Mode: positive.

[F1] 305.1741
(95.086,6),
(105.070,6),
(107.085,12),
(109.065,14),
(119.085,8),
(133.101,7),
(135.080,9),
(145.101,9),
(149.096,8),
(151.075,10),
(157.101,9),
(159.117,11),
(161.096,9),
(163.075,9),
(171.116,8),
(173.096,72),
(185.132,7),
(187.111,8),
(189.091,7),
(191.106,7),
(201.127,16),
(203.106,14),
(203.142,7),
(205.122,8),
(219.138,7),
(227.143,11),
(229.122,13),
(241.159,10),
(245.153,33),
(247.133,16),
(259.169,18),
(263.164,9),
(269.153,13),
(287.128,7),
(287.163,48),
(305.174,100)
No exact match. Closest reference: artemisinin, CC1CCC2C(C)C(=O)OC3OC4(C)CCC1C32OO4 ([M+H-2H2O]+ 247.1329), shifted by +58.0419 (+C3H6O). That gives C18H25O4+. The formula is firmer than the structure. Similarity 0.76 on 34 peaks. Elutes at 7.4 min.
Fragment ions: 95.086 C7H11+; 105.070 C8H9+; 107.085 C8H11+; 119.085 C9H11+; 135.080 C9H11O+; 145.101 C11H13+; 149.096 C10H13O+; 151.075 C9H11O2+; 159.117 C12H15+; 161.096 C11H13O+; 173.096 C12H13O+; 187.111 C13H15O+; 189.091 C12H13O2+; 191.106 C12H15O2+; 201.127 C14H17O+; 203.106 C13H15O2+; 203.142 C14H19O+; 205.122 C13H17O2+; 219.138 C14H19O2+ (C4H6O2 lost); 229.122 C15H17O2+ (C3H8O2 lost); 241.159 C17H21O+ (CH2O2 + H2O lost); 245.153 C16H21O2+ (C2H4O2 lost); 247.133 C15H19O3+ (C3H6O lost); 259.169 C17H23O2+ (CH2O2 lost); 263.164 C16H23O3+ (C2H2O lost); 269.153 C18H21O2+ (2 H2O lost); 287.163 C18H23O3+ (H2O lost); 305.174 C18H25O4+ precursor

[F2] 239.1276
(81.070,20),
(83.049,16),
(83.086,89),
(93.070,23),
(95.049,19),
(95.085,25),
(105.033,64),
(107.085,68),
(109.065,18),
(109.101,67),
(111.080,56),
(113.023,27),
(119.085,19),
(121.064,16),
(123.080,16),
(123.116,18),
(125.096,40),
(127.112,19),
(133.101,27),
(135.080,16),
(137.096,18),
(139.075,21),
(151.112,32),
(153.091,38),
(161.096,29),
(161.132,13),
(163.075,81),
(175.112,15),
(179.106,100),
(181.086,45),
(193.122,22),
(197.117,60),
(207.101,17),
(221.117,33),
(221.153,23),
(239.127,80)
Likely formula C13H18O4 ([M+H]+, ion C13H19O4+). Likely class: Benzene and substituted derivatives. Confidence 0.98. Elutes at 7.4 min.
Fragment ions: 81.070 C6H9+; 83.049 C5H7O+; 83.086 C6H11+; 93.070 C7H9+; 95.049 C6H7O+; 95.085 C7H11+; 105.033 C7H5O+; 107.085 C8H11+; 109.065 C7H9O+; 109.101 C8H13+; 111.080 C7H11O+; 113.023 C5H5O3+; 119.085 C9H11+; 121.064 C8H9O+; 123.080 C8H11O+; 123.116 C9H15+; 125.096 C8H13O+; 127.112 C8H15O+; 135.080 C9H11O+; 137.096 C9H13O+; 139.075 C8H11O2+; 151.112 C10H15O+ (C3H4O3 lost); 153.091 C9H13O2+ (C4H6O2 lost); 161.096 C11H13O+ (C2H6O3 lost); 161.132 C12H17+ (CH2O4 lost); 163.075 C10H11O2+ (C3H8O2 lost); 175.112 C12H15O+ (CH2O2 + H2O lost); 179.106 C11H15O2+ (C2H4O2 lost); 181.086 C10H13O3+ (C3H6O lost); 193.122 C12H17O2+ (CH2O2 lost); 197.117 C11H17O3+ (C2H2O lost); 207.101 C12H15O3+ (CH4O lost); 221.117 C13H17O3+ (H2O lost); 239.127 C13H19O4+ precursor

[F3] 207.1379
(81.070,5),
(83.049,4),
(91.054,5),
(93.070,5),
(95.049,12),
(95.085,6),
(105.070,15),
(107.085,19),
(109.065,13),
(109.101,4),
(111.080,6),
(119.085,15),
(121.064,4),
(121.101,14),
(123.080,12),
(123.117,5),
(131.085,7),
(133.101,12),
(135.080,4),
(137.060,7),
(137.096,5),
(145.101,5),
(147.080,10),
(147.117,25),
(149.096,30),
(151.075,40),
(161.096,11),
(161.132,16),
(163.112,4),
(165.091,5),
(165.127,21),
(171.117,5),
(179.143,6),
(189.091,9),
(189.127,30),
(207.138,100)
The ion is C13H19O2+. Confidence 1.00. Elutes at 7.4 min.
Fragment ions: 81.070 C6H9+; 83.049 C5H7O+; 91.054 C7H7+; 93.070 C7H9+; 95.049 C6H7O+; 95.085 C7H11+; 105.070 C8H9+; 107.085 C8H11+; 109.065 C7H9O+ (C6H10O lost); 109.101 C8H13+ (C5H6O2 lost); 111.080 C7H11O+ (C6H8O lost); 119.085 C9H11+ (C4H8O2 lost); 121.064 C8H9O+ (C5H10O lost); 121.101 C9H13+ (C4H6O2 lost); 123.080 C8H11O+ (C5H8O lost); 123.117 C9H15+ (C4H4O2 lost); 131.085 C10H11+ (C3H8O2 lost); 135.080 C9H11O+ (C4H8O lost); 137.060 C8H9O2+ (C5H10 lost); 137.096 C9H13O+ (C4H6O lost); 145.101 C11H13+ (C2H6O2 lost); 147.080 C10H11O+ (C3H8O lost); 147.117 C11H15+ (C2H4O2 lost); 149.096 C10H13O+ (C3H6O lost); 151.075 C9H11O2+ (C4H8 lost); 161.096 C11H13O+ (C2H6O lost); 161.132 C12H17+ (CH2O2 lost); 163.112 C11H15O+ (C2H4O lost); 165.091 C10H13O2+ (C3H6 lost); 165.127 C11H17O+ (C2H2O lost); 171.117 C13H15+ (2 H2O lost); 179.143 C12H19O+ (CO lost); 189.127 C13H17O+ (H2O lost); 207.138 C13H19O2+ precursor
